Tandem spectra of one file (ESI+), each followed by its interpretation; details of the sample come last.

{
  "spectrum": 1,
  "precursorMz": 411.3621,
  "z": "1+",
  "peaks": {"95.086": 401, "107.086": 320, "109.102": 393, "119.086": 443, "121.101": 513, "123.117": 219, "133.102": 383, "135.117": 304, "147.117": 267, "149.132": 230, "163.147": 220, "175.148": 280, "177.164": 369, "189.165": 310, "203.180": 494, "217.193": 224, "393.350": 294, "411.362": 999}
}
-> C29H47O+; most likely C29H46O as [M+H]+. No structure assigned. Eluted at 380 s.
Peak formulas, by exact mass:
- 95.086 = C7H11+
- 107.086 = C8H11+
- 109.102 = C8H13+
- 119.086 = C9H11+
- 121.101 = C9H13+
- 123.117 = C9H15+
- 133.102 = C10H13+
- 135.117 = C10H15+
- 147.117 = C11H15+
- 163.147 = C12H19+
- 175.148 = C13H19+
- 177.164 = C13H21+
- 189.165 = C14H21+
- 203.180 = C15H23+
- 393.350 = C29H45+ (loss of H2O)
- 411.362 = precursor
Chance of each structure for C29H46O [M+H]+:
- CC1(C)CCC2CCC3(C)C(=CCC4C5(C)CCC(=O)C(C)(C)C5CCC43C)C2C1 12%
- none of these 88%

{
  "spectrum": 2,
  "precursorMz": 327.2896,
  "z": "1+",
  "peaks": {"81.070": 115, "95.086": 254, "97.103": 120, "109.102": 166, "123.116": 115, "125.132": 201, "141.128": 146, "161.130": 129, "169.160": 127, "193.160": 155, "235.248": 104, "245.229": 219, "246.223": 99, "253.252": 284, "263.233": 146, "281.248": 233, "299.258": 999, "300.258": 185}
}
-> C20H39O3+; most likely C20H38O3 as [M+H]+. No structure assigned. Eluted at 390 s.
Peak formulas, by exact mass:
- 81.070 = C6H9+
- 95.086 = C7H11+
- 109.102 = C8H13+
- 125.132 = C9H17+
- 141.128 = C9H17O+
- 169.160 = C11H21O+
- 245.229 = C18H29+ (loss of C2H10O3)
- 253.252 = C17H33O+ (loss of C3H6O2)
- 281.248 = C18H33O2+ (loss of C2H6O)
- 299.258 = C18H35O3+ (loss of C2H4)
Chance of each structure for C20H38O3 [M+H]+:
- ethyl 10-oxooctadecanoate, CCCCCCCCC(=O)CCCCCCCCC(=O)OCC 25%
- none of these 75%

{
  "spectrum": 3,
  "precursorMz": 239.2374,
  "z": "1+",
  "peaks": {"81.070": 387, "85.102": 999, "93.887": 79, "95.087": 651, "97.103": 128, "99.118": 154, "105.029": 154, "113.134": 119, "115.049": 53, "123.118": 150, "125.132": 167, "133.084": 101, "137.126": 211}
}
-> Composition C16H31O+; not identified further. Eluted at 392 s.
Peak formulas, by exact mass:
- 81.070 = C6H9+
- 85.102 = C6H13+
- 99.118 = C7H15+
- 113.134 = C8H17+
- 123.118 = C9H15+
- 125.132 = C9H17+
Chance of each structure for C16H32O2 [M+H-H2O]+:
- Palmitic acid, CCCCCCCCCCCCCCCC(=O)O 50%
- 2,3-dimethyltetradecanoic acid, CCCCCCCCCCCC(C)C(C)C(=O)O 6%
- none of these 44%

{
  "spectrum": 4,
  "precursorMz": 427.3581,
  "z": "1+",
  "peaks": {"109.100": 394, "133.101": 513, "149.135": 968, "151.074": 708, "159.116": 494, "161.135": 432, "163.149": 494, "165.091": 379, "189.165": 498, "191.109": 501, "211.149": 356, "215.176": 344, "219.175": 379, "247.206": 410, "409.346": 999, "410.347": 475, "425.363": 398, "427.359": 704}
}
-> Composition C29H47O2+; not identified further. Eluted at 394 s.
Peak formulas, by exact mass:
- 109.100 = C8H13+
- 133.101 = C10H13+
- 159.116 = C12H15+
- 163.149 = C12H19+
- 165.091 = C10H13O2+
- 189.165 = C14H21+
- 211.149 = C16H19+
- 219.175 = C15H23O+
- 247.206 = C17H27O+
- 409.346 = C29H45O+ (loss of H2O)
- 427.359 = precursor
Chance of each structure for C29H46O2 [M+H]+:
- CC1(C)CCC2(C=O)CCC3C(=CCC4C3(C)CCC3C(C)(C)C(O)CCC34C)C2C1 7%
- CC1(C)CCC23CCC4(C)C(CCC5C6(C)CCC(=O)C(C)(C)C6CCC54C)C2C1O3 4%
- none of these 89%

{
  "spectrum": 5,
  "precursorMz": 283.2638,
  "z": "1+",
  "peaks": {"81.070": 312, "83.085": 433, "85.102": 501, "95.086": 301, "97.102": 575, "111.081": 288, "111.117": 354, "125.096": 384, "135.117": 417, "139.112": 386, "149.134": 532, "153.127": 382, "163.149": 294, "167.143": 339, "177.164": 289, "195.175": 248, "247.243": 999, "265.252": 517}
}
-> Composition C18H35O2+; not identified further. May be an in-source fragment. Eluted at 398 s.
Peak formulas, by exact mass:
- 81.070 = C6H9+
- 83.085 = C6H11+
- 85.102 = C6H13+
- 95.086 = C7H11+
- 97.102 = C7H13+
- 111.081 = C7H11O+
- 111.117 = C8H15+
- 125.096 = C8H13O+
- 135.117 = C10H15+
- 139.112 = C9H15O+
- 149.134 = C11H17+
- 153.127 = C10H17O+
- 167.143 = C11H19O+
- 195.175 = C13H23O+ (loss of C5H12O)
- 247.243 = C18H31+ (loss of 2 H2O)
- 265.252 = C18H33O+ (loss of H2O)

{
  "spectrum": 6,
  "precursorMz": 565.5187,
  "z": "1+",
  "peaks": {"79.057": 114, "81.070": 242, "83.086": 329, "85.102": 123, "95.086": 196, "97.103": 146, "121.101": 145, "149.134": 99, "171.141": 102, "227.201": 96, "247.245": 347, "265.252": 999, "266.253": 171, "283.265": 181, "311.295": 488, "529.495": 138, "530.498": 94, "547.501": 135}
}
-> Composition C36H69O4+; not identified further. Eluted at 401 s.
Peak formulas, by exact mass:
- 81.070 = C6H9+
- 83.086 = C6H11+
- 85.102 = C6H13+
- 95.086 = C7H11+
- 121.101 = C9H13+
- 149.134 = C11H17+
- 227.201 = C14H27O2+
- 265.252 = C18H33O+
- 283.265 = C18H35O2+
- 311.295 = C20H39O2+

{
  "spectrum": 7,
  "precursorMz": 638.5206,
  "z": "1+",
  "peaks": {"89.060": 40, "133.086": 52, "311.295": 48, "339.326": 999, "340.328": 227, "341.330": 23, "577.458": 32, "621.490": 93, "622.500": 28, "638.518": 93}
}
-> C34H72NO9+; most likely C34H68O9 as [M+NH4]+. No structure assigned. Eluted at 425 s.
Peak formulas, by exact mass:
- 311.295 = C20H39O2+
- 339.326 = C22H43O2+
- 638.518 = precursor
Chance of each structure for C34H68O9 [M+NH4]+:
- CCCCCCCCCCCCCCCCCCCC(=O)OCCOCCOCCOCCOCCOCCOCCO (in silico) 18%
- CCCCCCCCC=CCCCCCCCCOCCOCCOCCOCCOCCOCCOCCOCCO 7%
- none of these 75%

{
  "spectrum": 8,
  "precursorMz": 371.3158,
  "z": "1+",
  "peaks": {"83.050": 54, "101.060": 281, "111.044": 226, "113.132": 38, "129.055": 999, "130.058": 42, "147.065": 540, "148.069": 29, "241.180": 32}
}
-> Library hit: Di(2-ethylhexyl) adipate; C22H42O4; [M+H]+; C(C)C(CCCC)COC(=O)CCCCC(=O)OCC(CC)CCCC. Eluted at 433 s.
Peak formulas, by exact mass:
- 101.060 = C5H9O2+
- 111.044 = C6H7O2+
- 129.055 = C6H9O3+
- 147.065 = C6H11O4+
- 241.180 = C14H25O3+ from *C(=O)CCCCC(=O)OCC(CC)CCCC

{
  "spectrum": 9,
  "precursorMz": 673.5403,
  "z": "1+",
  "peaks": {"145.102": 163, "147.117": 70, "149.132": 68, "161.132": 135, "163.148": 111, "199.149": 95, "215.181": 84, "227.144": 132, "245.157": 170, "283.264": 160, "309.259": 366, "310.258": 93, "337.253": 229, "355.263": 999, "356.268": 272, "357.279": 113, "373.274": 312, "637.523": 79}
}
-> C42H73O6+; most likely C42H72O6 as [M+H]+. No structure assigned. Class: Steroids and steroid derivatives. Eluted at 442 s.
Peak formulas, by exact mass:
- 145.102 = C11H13+
- 147.117 = C11H15+
- 149.132 = C11H17+
- 161.132 = C12H17+
- 163.148 = C12H19+
- 199.149 = C15H19+
- 215.181 = C16H23+
- 227.144 = C16H19O+
- 283.264 = C18H35O2+
- 309.259 = C23H33+
- 337.253 = C24H33O+
- 355.263 = C24H35O2+
- 357.279 = C24H37O2+
- 373.274 = C24H37O3+
- 637.523 = C42H69O4+ (loss of 2 H2O)
Chance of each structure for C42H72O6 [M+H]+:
- CCCCCCC(O)CCCCCCCCCCC(=O)OC1CCC2(C)C(CCC3C2CC(=O)C2(C)C(C(C)CCC(=O)O)CCC32)C1 (in silico) 9%
- CCCCCCCCC=CCCCCCCCC(=O)OC1CCC2(C)C(C1)CC(O)C1C2CC(O)C2(C)C(C(C)CCC(=O)O)CCC12 7%
- none of these 84%

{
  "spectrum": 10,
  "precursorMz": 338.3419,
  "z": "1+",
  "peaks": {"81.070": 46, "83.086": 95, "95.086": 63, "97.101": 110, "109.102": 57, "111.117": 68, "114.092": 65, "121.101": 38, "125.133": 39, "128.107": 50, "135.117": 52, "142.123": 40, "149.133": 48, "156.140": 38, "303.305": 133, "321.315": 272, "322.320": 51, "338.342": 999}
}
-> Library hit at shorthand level: FA 22:1 amide | C22H43NO | [M+H]+. Eluted at 445 s.
Peak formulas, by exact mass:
- 81.070 = C6H9+
- 83.086 = C6H11+
- 95.086 = C7H11+
- 97.101 = C7H13+
- 109.102 = C8H13+
- 111.117 = C8H15+
- 114.092 = C6H12NO+
- 121.101 = C9H13+
- 125.133 = C9H17+
- 128.107 = C7H14NO+
- 135.117 = C10H15+
- 142.123 = C8H16NO+
- 149.133 = C11H17+
- 303.305 = C22H39+ (loss of H2O + NH3)
- 321.315 = C22H41O+ (loss of NH3)
- 338.342 = precursor

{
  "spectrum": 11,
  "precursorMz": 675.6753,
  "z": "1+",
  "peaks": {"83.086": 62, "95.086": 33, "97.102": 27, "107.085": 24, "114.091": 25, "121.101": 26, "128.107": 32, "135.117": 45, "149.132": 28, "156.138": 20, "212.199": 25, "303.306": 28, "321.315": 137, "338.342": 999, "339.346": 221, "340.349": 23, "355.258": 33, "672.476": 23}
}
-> Composition C44H87N2O2+; not identified further. Class: Fatty Acyls. Eluted at 445 s.
Peak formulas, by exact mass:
- 83.086 = C6H11+
- 135.117 = C10H15+
- 321.315 = C22H41O+
- 338.342 = C22H44NO+

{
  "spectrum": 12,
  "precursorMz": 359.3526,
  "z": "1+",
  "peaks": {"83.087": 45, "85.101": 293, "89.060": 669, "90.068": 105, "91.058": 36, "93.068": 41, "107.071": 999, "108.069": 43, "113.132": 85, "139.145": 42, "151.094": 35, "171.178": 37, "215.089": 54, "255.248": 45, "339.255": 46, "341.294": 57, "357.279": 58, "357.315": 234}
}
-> C22H47O3+; most likely C22H46O3 as [M+H]+. No structure assigned. Eluted at 450 s.
Peak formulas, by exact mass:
- 83.087 = C6H11+
- 85.101 = C6H13+
- 107.071 = C4H11O3+
- 113.132 = C8H17+
Chance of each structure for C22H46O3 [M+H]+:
- 2-(2-octadecoxyethoxy)ethanol, CCCCCCCCCCCCCCCCCCOCCOCCO 42%
- 2-[2-(16-methylheptadecoxy)ethoxy]ethanol, CC(C)CCCCCCCCCCCCCCCOCCOCCO 6%
- none of these 52%

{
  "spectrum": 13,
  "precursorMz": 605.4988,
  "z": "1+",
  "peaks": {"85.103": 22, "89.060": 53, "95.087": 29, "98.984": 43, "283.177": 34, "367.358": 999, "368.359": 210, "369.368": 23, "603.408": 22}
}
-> C34H69O8+; most likely C34H68O8 as [M+H]+. No structure assigned. Class: Fatty Acyls. Eluted at 470 s.
Peak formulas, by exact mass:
- 367.358 = C24H47O2+
Chance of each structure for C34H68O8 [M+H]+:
- CCCCCCCCCCCCCCCCCCCCCC(=O)OCCOCCOCCOCCOCCOCCO (in silico) 20%
- none of these 80%

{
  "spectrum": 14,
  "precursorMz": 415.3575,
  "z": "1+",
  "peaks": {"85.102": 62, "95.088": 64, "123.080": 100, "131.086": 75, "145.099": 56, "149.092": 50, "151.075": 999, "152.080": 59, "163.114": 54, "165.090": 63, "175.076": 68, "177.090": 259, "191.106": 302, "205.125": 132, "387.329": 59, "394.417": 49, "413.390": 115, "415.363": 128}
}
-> Composition C28H47O2+; not identified further. Eluted at 488 s.
Peak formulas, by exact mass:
- 85.102 = C6H13+
- 123.080 = C8H11O+
- 131.086 = C10H11+
- 151.075 = C9H11O2+
- 175.076 = C11H11O2+
- 177.090 = C11H13O2+
- 191.106 = C12H15O2+
- 387.329 = C26H43O2+ (loss of C2H4)
- 415.363 = precursor
Chance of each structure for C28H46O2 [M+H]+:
- CC(C)=CCCC(C)CCCC(C)CCCC1(C)CCc2cc(O)c(C)c(C)c2O1 14%
- CC(C)=CCCC(C)CCCC(C)CCCC1(C)CCc2c(C)c(O)cc(C)c2O1 7%
- none of these 79%

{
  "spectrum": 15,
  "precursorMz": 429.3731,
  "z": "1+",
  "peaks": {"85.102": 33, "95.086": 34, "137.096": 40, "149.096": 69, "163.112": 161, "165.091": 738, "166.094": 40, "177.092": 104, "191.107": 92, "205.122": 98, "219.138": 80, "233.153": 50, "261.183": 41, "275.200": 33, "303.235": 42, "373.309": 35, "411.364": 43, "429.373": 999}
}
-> Composition C29H49O2+; not identified further. Class: Prenol lipids. Eluted at 491 s.
Peak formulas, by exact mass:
- 85.102 = C6H13+
- 95.086 = C7H11+
- 137.096 = C9H13O+
- 149.096 = C10H13O+
- 163.112 = C11H15O+
- 165.091 = C10H13O2+
- 177.092 = C11H13O2+
- 191.107 = C12H15O2+
- 205.122 = C13H17O2+
- 219.138 = C14H19O2+
- 233.153 = C15H21O2+
- 275.200 = C18H27O2+
- 303.235 = C20H31O2+
- 373.309 = C25H41O2+ (loss of C4H8)
- 411.364 = C29H47O+ (loss of H2O)
- 429.373 = precursor

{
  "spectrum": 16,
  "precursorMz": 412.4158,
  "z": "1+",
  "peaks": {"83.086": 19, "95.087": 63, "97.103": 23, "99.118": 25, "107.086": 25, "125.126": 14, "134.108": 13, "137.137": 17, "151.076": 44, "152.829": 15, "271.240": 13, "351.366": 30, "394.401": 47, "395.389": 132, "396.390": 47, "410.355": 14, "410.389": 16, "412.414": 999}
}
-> Composition C26H54NO2+; not identified further. Eluted at 498 s.
Peak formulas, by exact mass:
- 83.086 = C6H11+
- 95.087 = C7H11+
- 99.118 = C7H15+
- 107.086 = C8H11+
- 351.366 = C24H47O+ (loss of C2H7NO)
- 395.389 = C26H51O2+ (loss of NH3)
- 412.414 = precursor

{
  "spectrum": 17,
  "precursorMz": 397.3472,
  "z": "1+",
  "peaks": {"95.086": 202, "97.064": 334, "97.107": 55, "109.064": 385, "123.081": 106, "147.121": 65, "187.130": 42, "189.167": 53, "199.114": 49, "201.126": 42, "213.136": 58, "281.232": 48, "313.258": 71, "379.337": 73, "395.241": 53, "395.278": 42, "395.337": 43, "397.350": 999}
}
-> Composition C28H45O+; not identified further. Class: Steroids and steroid derivatives. Eluted at 501 s.
Peak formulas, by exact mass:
- 95.086 = C7H11+
- 97.064 = C6H9O+
- 109.064 = C7H9O+
- 123.081 = C8H11O+
- 199.114 = C14H15O+
- 379.337 = C28H43+ (loss of H2O)
- 397.350 = precursor
Chance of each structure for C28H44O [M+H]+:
- C=CC(C)CCCC(C)C1CCC2C3CCC4=CC(=O)CCC4(C)C3CCC12C 15%
- C=C(C)C(C)CCC(C)C1CCC2C3CCC4=CC(=O)CCC4(C)C3CCC12C 8%
- CC(C)=C(C)CCC(C)C1CCC2C3CCC4=CC(=O)CCC4(C)C3CCC12C 8%
- CC(C)C(C)C=CC(C)C1CCC2C3CCC4=CC(=O)CCC4(C)C3CCC12C 7%
- none of these 62%

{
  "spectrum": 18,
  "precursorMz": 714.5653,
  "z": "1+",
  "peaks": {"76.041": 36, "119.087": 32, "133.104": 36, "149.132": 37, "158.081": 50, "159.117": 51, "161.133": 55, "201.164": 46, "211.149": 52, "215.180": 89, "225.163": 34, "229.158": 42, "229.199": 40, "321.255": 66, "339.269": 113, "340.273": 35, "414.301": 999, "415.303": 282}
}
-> C44H76NO6+; most likely C44H75NO6 as [M+H]+. No structure assigned. Class: Steroids and steroid derivatives. Eluted at 502 s.
Peak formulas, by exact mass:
- 158.081 = C7H12NO3+
- 159.117 = C12H15+
- 161.133 = C12H17+
- 201.164 = C15H21+
- 211.149 = C16H19+
- 215.180 = C16H23+
- 229.158 = C16H21O+
- 339.269 = C24H35O+
- 414.301 = C26H40NO3+
Chance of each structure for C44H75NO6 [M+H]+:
- CCCCCCCCC=CCCCCCCCC(=O)OC1CCC2(C)C(CCC3C2CC(O)C2(C)C(C(C)CCC(=O)NCC(=O)O)CCC32)C1 (in silico) 10%
- CCCCCCCCC=CCCCCCCCC(=O)OC1CC2C(CCC3CC(O)CCC32C)C2CCC(C(C)CCC(=O)NCC(=O)O)C12C (in silico) 3%
- none of these 87%

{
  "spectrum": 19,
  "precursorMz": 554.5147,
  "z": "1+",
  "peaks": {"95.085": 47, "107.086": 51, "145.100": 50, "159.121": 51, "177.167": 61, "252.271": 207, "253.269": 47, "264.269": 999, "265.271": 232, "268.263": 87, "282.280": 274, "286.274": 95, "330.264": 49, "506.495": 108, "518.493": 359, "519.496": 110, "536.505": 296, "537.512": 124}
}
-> C34H68NO4+; most likely C34H67NO4 as [M+H]+. No structure assigned. Class: Organooxygen compounds. Eluted at 505 s.
Peak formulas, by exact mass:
- 95.085 = C7H11+
- 107.086 = C8H11+
- 145.100 = C11H13+
- 264.269 = C18H34N+
- 268.263 = C17H34NO+
- 282.280 = C18H36NO+
- 286.274 = C17H36NO2+
- 330.264 = C18H36NO4+
- 506.495 = C33H64NO2+ (loss of CH4O2)
- 518.493 = C34H64NO2+ (loss of 2 H2O)
- 536.505 = C34H66NO3+ (loss of H2O)

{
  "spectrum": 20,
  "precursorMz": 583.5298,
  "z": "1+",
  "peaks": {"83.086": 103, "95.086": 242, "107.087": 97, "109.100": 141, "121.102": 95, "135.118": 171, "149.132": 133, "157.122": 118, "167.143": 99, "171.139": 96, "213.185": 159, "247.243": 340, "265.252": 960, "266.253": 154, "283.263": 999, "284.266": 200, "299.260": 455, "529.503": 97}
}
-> C36H71O5+; most likely C36H70O5 as [M+H]+. No structure assigned. Class: Fatty Acyls. Eluted at 508 s.
Peak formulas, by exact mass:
- 83.086 = C6H11+
- 95.086 = C7H11+
- 107.087 = C8H11+
- 121.102 = C9H13+
- 135.118 = C10H15+
- 149.132 = C11H17+
- 157.122 = C9H17O2+
- 167.143 = C11H19O+
- 171.139 = C10H19O2+
- 213.185 = C13H25O2+
- 247.243 = C18H31+
- 265.252 = C18H33O+
- 283.263 = C18H35O2+
- 299.260 = C18H35O3+
- 529.503 = C36H65O2+ (loss of 3 H2O)
Chance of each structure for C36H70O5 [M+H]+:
- 12-(12-hydroxyoctadecanoyloxy)octadecanoic acid, CCCCCCC(O)CCCCCCCCCCC(=O)OC(CCCCCC)CCCCCCCCCCC(=O)O 13%
- 12-(7-hydroxyoctadecanoyloxy)octadecanoic acid, CCCCCCCCCCCC(O)CCCCCC(=O)OC(CCCCCC)CCCCCCCCCCC(=O)O 6%
- none of these 81%

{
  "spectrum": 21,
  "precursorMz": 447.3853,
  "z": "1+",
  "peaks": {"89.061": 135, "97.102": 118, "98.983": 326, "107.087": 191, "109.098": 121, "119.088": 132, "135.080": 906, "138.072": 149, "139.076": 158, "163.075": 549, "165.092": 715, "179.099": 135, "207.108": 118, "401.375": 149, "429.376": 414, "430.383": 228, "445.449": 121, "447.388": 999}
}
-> Composition C29H51O3+; not identified further. Eluted at 520 s.
Peak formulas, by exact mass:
- 97.102 = C7H13+
- 107.087 = C8H11+
- 135.080 = C9H11O+
- 139.076 = C8H11O2+
- 163.075 = C10H11O2+
- 165.092 = C10H13O2+
- 429.376 = C29H49O2+ (loss of H2O)
- 430.383 = C29H50O2+•
- 447.388 = precursor
Chance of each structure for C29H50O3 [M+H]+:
- Tocopherylquinone, CC1=C(C)C(=O)C(CCC(C)(O)CCCC(C)CCCC(C)CCCC(C)C)=C(C)C1=O 46%
- Cc1c(O)c(C)c2c(c1CO)OC(C)(CCCC(C)CCCC(C)CCCC(C)C)CC2 7%
- 13-hydroxy-alpha-tocopherol, Cc1c(C)c2c(c(C)c1O)CCC(C)(CCCC(C)CCCC(C)CCCC(C)CO)O2 6%
- CCCCCCCCCCCCCCCCC(C)(O)CCC1=C(C)C(=O)C(C)=C(C)C1=O 4%
- Cc1c(C)c2c(c(C)c1O)CCC(C)(CCCC(C)CC(O)CC(C)CCCC(C)C)O2 4%
- none of these 33%

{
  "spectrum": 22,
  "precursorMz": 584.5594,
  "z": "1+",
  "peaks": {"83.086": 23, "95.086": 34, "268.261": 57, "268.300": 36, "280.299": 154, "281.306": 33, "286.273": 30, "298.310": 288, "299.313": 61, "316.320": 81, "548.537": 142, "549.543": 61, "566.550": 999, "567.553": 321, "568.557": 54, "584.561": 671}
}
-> C36H74NO4+; most likely C36H73NO4 as [M+H]+. No structure assigned. Eluted at 524 s.
Peak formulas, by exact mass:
- 280.299 = C19H38N+
- 298.310 = C19H40NO+
- 316.320 = C19H42NO2+
- 548.537 = C36H70NO2+ (loss of 2 H2O)
- 566.550 = C36H72NO3+ (loss of H2O)
- 584.561 = precursor

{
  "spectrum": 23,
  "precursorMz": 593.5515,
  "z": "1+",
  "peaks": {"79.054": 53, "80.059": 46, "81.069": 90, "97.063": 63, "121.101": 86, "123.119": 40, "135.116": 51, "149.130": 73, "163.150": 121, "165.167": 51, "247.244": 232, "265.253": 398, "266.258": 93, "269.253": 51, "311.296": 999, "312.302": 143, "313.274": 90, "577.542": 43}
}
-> Composition C38H73O4+; not identified further. Class: Fatty Acyls. Eluted at 527 s.
Peak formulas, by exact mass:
- 79.054 = C6H7+
- 121.101 = C9H13+
- 135.116 = C10H15+
- 247.244 = C18H31+
- 265.253 = C18H33O+
- 311.296 = C20H39O2+
- 313.274 = C19H37O3+

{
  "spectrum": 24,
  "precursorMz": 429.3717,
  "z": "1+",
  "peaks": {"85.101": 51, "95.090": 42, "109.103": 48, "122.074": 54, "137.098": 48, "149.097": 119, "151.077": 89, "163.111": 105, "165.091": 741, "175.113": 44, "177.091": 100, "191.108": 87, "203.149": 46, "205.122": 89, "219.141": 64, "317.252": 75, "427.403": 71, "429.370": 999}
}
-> Composition C29H49O2+; not identified further. Class: Prenol lipids. Eluted at 531 s.
Peak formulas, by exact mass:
- 85.101 = C6H13+
- 149.097 = C10H13O+
- 151.077 = C9H11O2+
- 163.111 = C11H15O+
- 165.091 = C10H13O2+
- 175.113 = C12H15O+
- 177.091 = C11H13O2+
- 191.108 = C12H15O2+
- 205.122 = C13H17O2+
- 429.370 = precursor
Chance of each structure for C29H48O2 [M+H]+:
- Cc1c(C)c2c(c(C)c1O)CCC(C)(C=CCC(C)CCCC(C)CCCC(C)C)O2 26%
- none of these 74%

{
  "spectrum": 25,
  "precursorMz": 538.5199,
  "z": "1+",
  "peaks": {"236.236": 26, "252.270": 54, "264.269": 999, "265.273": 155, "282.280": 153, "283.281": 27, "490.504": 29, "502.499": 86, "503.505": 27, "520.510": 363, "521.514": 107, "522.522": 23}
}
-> Head-group and chain ions give ceramide: Cer 18:1;O2/16:0, C34H67NO3, [M+H]+. Eluted at 531 s.
Peak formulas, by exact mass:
- 252.270 = C17H34N+
- 264.269 = C18H34N+
- 282.280 = C18H36NO+
- 502.499 = C34H64NO+ (loss of 2 H2O)
- 520.510 = C34H66NO2+ (loss of H2O)

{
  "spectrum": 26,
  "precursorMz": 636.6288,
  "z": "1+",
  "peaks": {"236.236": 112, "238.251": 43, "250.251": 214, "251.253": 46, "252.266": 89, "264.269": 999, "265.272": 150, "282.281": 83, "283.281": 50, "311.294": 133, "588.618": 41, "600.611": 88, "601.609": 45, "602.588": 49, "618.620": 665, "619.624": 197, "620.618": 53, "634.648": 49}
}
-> [M+H]+ of Cer 18:1;O2/23:0, C41H81NO3 (rule-based lipid annotation). Eluted at 535 s.
Peak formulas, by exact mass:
- 236.236 = C16H30N+
- 264.269 = C18H34N+
- 282.281 = C18H36NO+
- 311.294 = C20H39O2+
- 600.611 = C41H78NO+ (loss of 2 H2O)
- 602.588 = C40H76NO2+ (loss of CH6O)
- 618.620 = C41H80NO2+ (loss of H2O)

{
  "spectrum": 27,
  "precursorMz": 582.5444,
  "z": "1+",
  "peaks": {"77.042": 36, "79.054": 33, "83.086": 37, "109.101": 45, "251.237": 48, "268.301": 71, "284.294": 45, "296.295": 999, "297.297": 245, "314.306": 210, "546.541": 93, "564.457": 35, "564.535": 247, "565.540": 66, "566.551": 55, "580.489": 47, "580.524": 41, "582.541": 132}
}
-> Level 4: C36H71NO4 | [M+H]+. Eluted at 537 s.
Peak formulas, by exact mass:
- 109.101 = C8H13+
- 251.237 = C17H31O+
- 268.301 = C18H38N+
- 284.294 = C18H38NO+
- 296.295 = C19H38NO+
- 314.306 = C19H40NO2+
- 564.535 = C36H70NO3+ (loss of H2O)
- 582.541 = precursor

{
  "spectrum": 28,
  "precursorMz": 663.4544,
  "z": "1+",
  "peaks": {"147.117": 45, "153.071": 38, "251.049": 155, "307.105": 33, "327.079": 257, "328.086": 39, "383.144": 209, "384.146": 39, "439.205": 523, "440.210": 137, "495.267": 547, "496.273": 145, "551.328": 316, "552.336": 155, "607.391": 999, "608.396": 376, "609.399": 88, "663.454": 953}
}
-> [M+H]+, C42H63O4P, CC(C)(C)c1ccc(OP(=O)(Oc2ccc(C(C)(C)C)cc2C(C)(C)C)Oc2ccc(C(C)(C)C)cc2C(C)(C)C)c(C(C)(C)C)c1, Tris(2,4-di-tert-butylphenyl)phosphate [level 2]. Eluted at 556 s.
Peak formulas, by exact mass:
- 383.144 = C22H24O4P+
- 439.205 = C26H32O4P+
- 495.267 = C30H40O4P+
- 551.328 = C34H48O4P+
- 552.336 = C34H49O4P+•
- 607.391 = C38H56O4P+ (loss of C4H8)
- 663.454 = precursor

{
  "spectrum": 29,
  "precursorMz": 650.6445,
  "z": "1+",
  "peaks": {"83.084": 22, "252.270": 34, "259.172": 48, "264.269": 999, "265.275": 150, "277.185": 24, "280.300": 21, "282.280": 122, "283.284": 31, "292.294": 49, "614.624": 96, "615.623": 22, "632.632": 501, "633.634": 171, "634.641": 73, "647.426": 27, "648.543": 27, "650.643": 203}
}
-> Lipid: Cer 18:1;O2/24:0 (C42H83NO3, [M+H]+). Eluted at 598 s.
Peak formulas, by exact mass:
- 264.269 = C18H34N+
- 282.280 = C18H36NO+
- 614.624 = C42H80NO+ (loss of 2 H2O)
- 632.632 = C42H82NO2+ (loss of H2O)
- 650.643 = precursor

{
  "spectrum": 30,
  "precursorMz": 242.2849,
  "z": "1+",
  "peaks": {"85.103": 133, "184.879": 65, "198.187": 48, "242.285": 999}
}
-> Composition C16H36N+; not identified further. Class: Organonitrogen compounds. Eluted at 742 s.
Peak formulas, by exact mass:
- 85.103 = C6H13+
- 242.285 = precursor

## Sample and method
Organism or sample type: Homo sapiens
Instrument: maXis
Preparation in this study: Fecal extracts analysed by untargeted LC-MS/MS on a Bruker maXis qTOF mass spectrometer.
Sample: plant types per week: fewer than 5; method: maXis qTOF LC-MS/MS; material: feces
Study: Feature-Based Molecular Networking Workshop - American Gut subset with metadata for plant consumption
